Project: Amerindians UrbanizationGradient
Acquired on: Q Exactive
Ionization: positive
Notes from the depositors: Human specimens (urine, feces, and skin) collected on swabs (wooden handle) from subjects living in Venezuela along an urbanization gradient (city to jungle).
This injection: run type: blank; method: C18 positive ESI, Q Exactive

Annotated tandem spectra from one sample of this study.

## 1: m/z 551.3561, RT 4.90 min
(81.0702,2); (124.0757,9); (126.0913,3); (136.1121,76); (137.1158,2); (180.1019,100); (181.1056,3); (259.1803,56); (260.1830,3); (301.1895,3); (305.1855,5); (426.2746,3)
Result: Unassigned.

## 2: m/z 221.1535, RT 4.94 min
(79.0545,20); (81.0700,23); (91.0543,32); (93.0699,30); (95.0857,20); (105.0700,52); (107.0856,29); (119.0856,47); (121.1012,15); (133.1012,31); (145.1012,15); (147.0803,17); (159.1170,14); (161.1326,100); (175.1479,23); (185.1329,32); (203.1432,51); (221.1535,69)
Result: Level 3: related to the [M+H-H2O]+ ion of Walleminone, C=C1CC(O)C(O)C(C)C(=O)CC2C1CC2(C)C, with -CH2 (-14.0157 Da). That gives C14H21O2+. The scaffold is a hypothesis.
Peaks:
221.1535: precursor
203.1432: C14H19O+
185.1329: C14H17+
175.1479: C13H19+
161.1326: C12H17+
159.1170: C12H15+
147.0803: C10H11O+
145.1012: C11H13+
133.1012: C10H13+
121.1012: C9H13+
119.0856: C9H11+
107.0856: C8H11+
105.0700: C8H9+
95.0857: C7H11+
93.0699: C7H9+
91.0543: C7H7+
81.0700: C6H9+
79.0545: C6H7+

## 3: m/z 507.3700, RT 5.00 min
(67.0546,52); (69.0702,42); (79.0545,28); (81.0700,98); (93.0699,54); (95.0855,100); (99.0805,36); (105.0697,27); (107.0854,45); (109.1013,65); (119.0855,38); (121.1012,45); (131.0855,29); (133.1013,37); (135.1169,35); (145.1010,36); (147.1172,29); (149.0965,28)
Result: Ion formula C30H51O6+; adduct and structure open.
Peaks:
149.0965: C10H13O+
147.1172: C11H15+
145.1010: C11H13+
135.1169: C10H15+
133.1013: C10H13+
131.0855: C10H11+
121.1012: C9H13+
119.0855: C9H11+
109.1013: C8H13+
107.0854: C8H11+
105.0697: C8H9+
99.0805: C6H11O+
95.0855: C7H11+
93.0699: C7H9+
81.0700: C6H9+
79.0545: C6H7+
69.0702: C5H9+
67.0546: C5H7+

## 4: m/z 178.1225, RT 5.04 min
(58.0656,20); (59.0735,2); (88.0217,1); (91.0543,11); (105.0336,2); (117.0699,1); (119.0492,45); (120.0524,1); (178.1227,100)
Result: Ion formula C11H16NO+; adduct and structure open.
Candidates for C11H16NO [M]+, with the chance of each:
(3-formylphenyl)methyl-trimethylazanium, C[N+](C)(C)Cc1cccc(C=O)c1 31%
(2-formylphenyl)methyl-trimethylazanium, C[N+](C)(C)Cc1ccccc1C=O 27%
trimethyl(phenacyl)azanium, C[N+](C)(C)CC(=O)c1ccccc1 16%
(4-formylphenyl)methyl-trimethylazanium, C[N+](C)(C)Cc1ccc(C=O)cc1 4%
other 22%
Peaks:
178.1227: precursor
119.0492: C8H7O+
105.0336: C7H5O+
91.0543: C7H7+
58.0656: C3H8N+

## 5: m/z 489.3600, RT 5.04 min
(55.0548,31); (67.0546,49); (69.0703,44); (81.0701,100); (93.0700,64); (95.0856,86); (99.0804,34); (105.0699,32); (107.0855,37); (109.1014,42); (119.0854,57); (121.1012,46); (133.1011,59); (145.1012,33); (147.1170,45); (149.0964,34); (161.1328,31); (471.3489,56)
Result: Ion formula C30H49O5+; adduct and structure open.
Peaks:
471.3489: C30H47O4+
161.1328: C12H17+
149.0964: C10H13O+
147.1170: C11H15+
145.1012: C11H13+
133.1011: C10H13+
121.1012: C9H13+
119.0854: C9H11+
109.1014: C8H13+
107.0855: C8H11+
105.0699: C8H9+
99.0804: C6H11O+
95.0856: C7H11+
93.0700: C7H9+
81.0701: C6H9+
69.0703: C5H9+
67.0546: C5H7+
55.0548: C4H7+

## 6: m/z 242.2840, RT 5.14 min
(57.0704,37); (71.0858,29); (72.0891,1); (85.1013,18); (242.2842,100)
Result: Ion formula C16H36N+; adduct and structure open.
Peaks:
242.2842: precursor
85.1013: C6H13+
71.0858: C5H11+
57.0704: C4H9+

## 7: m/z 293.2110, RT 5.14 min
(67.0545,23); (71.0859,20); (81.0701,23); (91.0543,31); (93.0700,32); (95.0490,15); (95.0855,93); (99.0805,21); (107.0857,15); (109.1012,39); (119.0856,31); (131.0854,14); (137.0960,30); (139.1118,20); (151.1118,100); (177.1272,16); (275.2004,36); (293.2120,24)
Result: Ion formula C18H29O3+; adduct and structure open.
Peaks:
293.2120: precursor
275.2004: C18H27O2+
177.1272: C12H17O+
151.1118: C10H15O+
139.1118: C9H15O+
137.0960: C9H13O+
131.0854: C10H11+
119.0856: C9H11+
109.1012: C8H13+
107.0857: C8H11+
99.0805: C6H11O+
95.0855: C7H11+
95.0490: C6H7O+
93.0700: C7H9+
91.0543: C7H7+
81.0701: C6H9+
71.0859: C5H11+
67.0545: C5H7+

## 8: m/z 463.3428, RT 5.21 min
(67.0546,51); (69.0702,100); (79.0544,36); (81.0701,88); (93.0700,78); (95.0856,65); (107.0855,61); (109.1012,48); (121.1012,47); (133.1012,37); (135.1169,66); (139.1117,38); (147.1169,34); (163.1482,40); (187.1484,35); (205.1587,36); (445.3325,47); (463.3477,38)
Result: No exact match. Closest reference: Deoxycholic acid, CC(CCC(=O)O)C1CCC2C3CCC4CC(O)CCC4(C)C3CC(O)C12C ([M+H-H2O]+ 375.2894), shifted by +88.0524 (+C4H8O2). Ion formula C28H47O5+. The link is tentative.
Peaks:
445.3325: C28H45O4+
187.1484: C14H19+
163.1482: C12H19+
147.1169: C11H15+
135.1169: C10H15+
133.1012: C10H13+
121.1012: C9H13+
109.1012: C8H13+
107.0855: C8H11+
95.0856: C7H11+
93.0700: C7H9+
81.0701: C6H9+
79.0544: C6H7+
69.0702: C5H9+
67.0546: C5H7+

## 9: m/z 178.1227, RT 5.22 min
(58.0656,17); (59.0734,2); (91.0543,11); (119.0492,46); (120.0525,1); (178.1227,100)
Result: Ion formula C11H16NO+; adduct and structure open.
Candidates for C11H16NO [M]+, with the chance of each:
(3-formylphenyl)methyl-trimethylazanium, C[N+](C)(C)Cc1cccc(C=O)c1 31%
(2-formylphenyl)methyl-trimethylazanium, C[N+](C)(C)Cc1ccccc1C=O 27%
trimethyl(phenacyl)azanium, C[N+](C)(C)CC(=O)c1ccccc1 16%
(4-formylphenyl)methyl-trimethylazanium, C[N+](C)(C)Cc1ccc(C=O)cc1 4%
other 22%
Peaks:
178.1227: precursor
119.0492: C8H7O+
91.0543: C7H7+
58.0656: C3H8N+

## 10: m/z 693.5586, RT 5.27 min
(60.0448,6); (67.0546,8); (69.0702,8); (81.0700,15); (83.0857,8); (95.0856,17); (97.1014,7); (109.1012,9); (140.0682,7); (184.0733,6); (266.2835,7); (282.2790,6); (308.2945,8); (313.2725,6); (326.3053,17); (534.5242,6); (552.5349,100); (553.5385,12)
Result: Ion formula C37H78N2O7P+; adduct and structure open.
Peaks:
552.5349: C35H70NO3+
534.5242: C35H68NO2+
326.3053: C20H40NO2+
313.2725: C19H37O3+
308.2945: C20H38NO+
282.2790: C18H36NO+
266.2835: C18H36N+
184.0733: C5H15NO4P+
109.1012: C8H13+
97.1014: C7H13+
95.0856: C7H11+
83.0857: C6H11+
81.0700: C6H9+
69.0702: C5H9+
67.0546: C5H7+
60.0448: C2H6NO+

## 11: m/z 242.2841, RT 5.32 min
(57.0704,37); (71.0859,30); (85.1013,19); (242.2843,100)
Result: Ion formula C16H36N+; adduct and structure open.
Peaks:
242.2843: precursor
85.1013: C6H13+
71.0859: C5H11+
57.0704: C4H9+

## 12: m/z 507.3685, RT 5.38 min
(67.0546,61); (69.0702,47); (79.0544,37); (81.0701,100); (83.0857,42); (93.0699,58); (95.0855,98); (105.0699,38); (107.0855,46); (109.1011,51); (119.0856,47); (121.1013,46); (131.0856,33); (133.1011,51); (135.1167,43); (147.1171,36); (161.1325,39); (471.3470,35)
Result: Ion formula C30H51O6+; adduct and structure open.
Peaks:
471.3470: C30H47O4+
161.1325: C12H17+
147.1171: C11H15+
135.1167: C10H15+
133.1011: C10H13+
131.0856: C10H11+
121.1013: C9H13+
119.0856: C9H11+
109.1011: C8H13+
107.0855: C8H11+
105.0699: C8H9+
95.0855: C7H11+
93.0699: C7H9+
83.0857: C6H11+
81.0701: C6H9+
79.0544: C6H7+
69.0702: C5H9+
67.0546: C5H7+

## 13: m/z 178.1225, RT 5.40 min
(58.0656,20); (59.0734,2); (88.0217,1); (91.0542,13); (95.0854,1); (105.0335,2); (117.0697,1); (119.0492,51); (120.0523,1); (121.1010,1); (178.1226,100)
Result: Ion formula C11H16NO+; adduct and structure open.
Candidates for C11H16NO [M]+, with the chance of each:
(3-formylphenyl)methyl-trimethylazanium, C[N+](C)(C)Cc1cccc(C=O)c1 31%
(2-formylphenyl)methyl-trimethylazanium, C[N+](C)(C)Cc1ccccc1C=O 27%
trimethyl(phenacyl)azanium, C[N+](C)(C)CC(=O)c1ccccc1 16%
(4-formylphenyl)methyl-trimethylazanium, C[N+](C)(C)Cc1ccc(C=O)cc1 4%
other 22%
Peaks:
178.1226: precursor
119.0492: C8H7O+
91.0542: C7H7+
58.0656: C3H8N+

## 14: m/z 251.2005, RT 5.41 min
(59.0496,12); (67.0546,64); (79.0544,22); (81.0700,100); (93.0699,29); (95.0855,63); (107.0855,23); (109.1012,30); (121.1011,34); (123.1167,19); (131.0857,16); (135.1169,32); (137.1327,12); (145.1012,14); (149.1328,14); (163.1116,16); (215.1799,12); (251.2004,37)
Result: Ion formula C16H27O2+; adduct and structure open.
Peaks:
251.2004: precursor
215.1799: C16H23+
163.1116: C11H15O+
149.1328: C11H17+
137.1327: C10H17+
135.1169: C10H15+
131.0857: C10H11+
123.1167: C9H15+
121.1011: C9H13+
109.1012: C8H13+
107.0855: C8H11+
95.0855: C7H11+
93.0699: C7H9+
81.0700: C6H9+
79.0544: C6H7+
67.0546: C5H7+
59.0496: C3H7O+

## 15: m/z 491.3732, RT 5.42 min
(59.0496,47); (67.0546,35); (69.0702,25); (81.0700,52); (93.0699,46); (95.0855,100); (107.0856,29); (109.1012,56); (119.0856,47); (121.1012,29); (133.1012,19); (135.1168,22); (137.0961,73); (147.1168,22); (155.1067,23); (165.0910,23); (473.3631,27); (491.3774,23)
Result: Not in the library, but it fragments like Panaxatriol (CC1(C)CCCC(C)(C2CCC3(C)C2C(O)CC2C4(C)CCC(O)C(C)(C)C4C(O)CC23C)O1) offset by +13.9793 = +O -H2. That gives C30H50O5 ([M+H]+). Treat the relationship as a lead only.
Peaks:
491.3774: precursor
473.3631: C30H49O4+
165.0910: C10H13O2+
147.1168: C11H15+
137.0961: C9H13O+
135.1168: C10H15+
133.1012: C10H13+
121.1012: C9H13+
119.0856: C9H11+
109.1012: C8H13+
107.0856: C8H11+
95.0855: C7H11+
93.0699: C7H9+
81.0700: C6H9+
69.0702: C5H9+
67.0546: C5H7+

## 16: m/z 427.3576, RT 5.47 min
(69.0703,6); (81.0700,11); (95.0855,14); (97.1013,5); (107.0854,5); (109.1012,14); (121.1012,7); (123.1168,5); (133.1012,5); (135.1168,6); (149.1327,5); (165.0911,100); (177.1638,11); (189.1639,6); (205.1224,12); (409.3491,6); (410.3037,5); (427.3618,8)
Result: Ion formula probably C29H47O2+.
Peaks:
427.3618: precursor
409.3491: C29H45O+
205.1224: C13H17O2+
189.1639: C14H21+
177.1638: C13H21+
165.0911: C10H13O2+
149.1327: C11H17+
135.1168: C10H15+
133.1012: C10H13+
123.1168: C9H15+
121.1012: C9H13+
109.1012: C8H13+
107.0854: C8H11+
97.1013: C7H13+
95.0855: C7H11+
81.0700: C6H9+
69.0703: C5H9+

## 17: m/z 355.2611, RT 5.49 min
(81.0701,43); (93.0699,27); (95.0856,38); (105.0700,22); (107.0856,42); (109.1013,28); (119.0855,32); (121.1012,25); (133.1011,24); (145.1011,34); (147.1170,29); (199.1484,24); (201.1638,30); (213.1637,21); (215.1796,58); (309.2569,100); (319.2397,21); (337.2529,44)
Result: Ion formula C24H35O2+; adduct and structure open. Class: Steroids and steroid derivatives.
Peaks:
337.2529: C24H33O+
309.2569: C23H33+
215.1796: C16H23+
213.1637: C16H21+
201.1638: C15H21+
199.1484: C15H19+
147.1170: C11H15+
145.1011: C11H13+
133.1011: C10H13+
121.1012: C9H13+
119.0855: C9H11+
109.1013: C8H13+
107.0856: C8H11+
105.0700: C8H9+
95.0856: C7H11+
93.0699: C7H9+
81.0701: C6H9+

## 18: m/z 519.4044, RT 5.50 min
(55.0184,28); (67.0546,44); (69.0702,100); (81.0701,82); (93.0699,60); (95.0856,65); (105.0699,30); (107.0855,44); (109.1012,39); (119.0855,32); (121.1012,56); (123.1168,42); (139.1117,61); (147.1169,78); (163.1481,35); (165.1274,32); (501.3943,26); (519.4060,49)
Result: Ion formula probably C32H55O5+.
Peaks:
519.4060: precursor
501.3943: C32H53O4+
165.1274: C11H17O+
163.1481: C12H19+
147.1169: C11H15+
139.1117: C9H15O+
123.1168: C9H15+
121.1012: C9H13+
119.0855: C9H11+
109.1012: C8H13+
107.0855: C8H11+
105.0699: C8H9+
95.0856: C7H11+
93.0699: C7H9+
81.0701: C6H9+
69.0702: C5H9+
67.0546: C5H7+
55.0184: C3H3O+

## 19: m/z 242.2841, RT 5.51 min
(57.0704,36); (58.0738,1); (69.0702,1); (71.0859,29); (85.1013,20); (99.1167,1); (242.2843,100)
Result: Ion formula C16H36N+; adduct and structure open. Class: Organonitrogen compounds.
Peaks:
242.2843: precursor
85.1013: C6H13+
71.0859: C5H11+
57.0704: C4H9+

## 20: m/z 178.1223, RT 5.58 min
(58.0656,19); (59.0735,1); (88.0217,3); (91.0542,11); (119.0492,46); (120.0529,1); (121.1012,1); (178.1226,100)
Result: Ion formula C11H16NO+; adduct and structure open.
Candidates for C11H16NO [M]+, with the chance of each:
(3-formylphenyl)methyl-trimethylazanium, C[N+](C)(C)Cc1cccc(C=O)c1 31%
(2-formylphenyl)methyl-trimethylazanium, C[N+](C)(C)Cc1ccccc1C=O 27%
trimethyl(phenacyl)azanium, C[N+](C)(C)CC(=O)c1ccccc1 16%
(4-formylphenyl)methyl-trimethylazanium, C[N+](C)(C)Cc1ccc(C=O)cc1 4%
other 22%
Peaks:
178.1226: precursor
119.0492: C8H7O+
91.0542: C7H7+
58.0656: C3H8N+
